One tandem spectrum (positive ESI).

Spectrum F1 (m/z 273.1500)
209.0965 [100] (C15H13O+); 151.0755 [47] (C9H11O2+); 133.0286 [34] (C8H5O2+); 123.0805 [32] (C8H11O+); 191.1068 [32] (C12H15O2+); 107.0856 [27] (C8H11+); 153.0913 [23] (C9H13O2+); 163.1119 [22] (C11H15O+); 93.0699 [20] (C7H9+); 273.1489 [19] (C17H21O3+ (precursor))
The ion is C17H21O3+. It comes off at 483 s.

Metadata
Source given for the study: environmental samples
Acquired on: Q Exactive
Setting: coral reef, Moorea
Material: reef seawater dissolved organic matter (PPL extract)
Extract: solid-phase extraction (PPL)
Study: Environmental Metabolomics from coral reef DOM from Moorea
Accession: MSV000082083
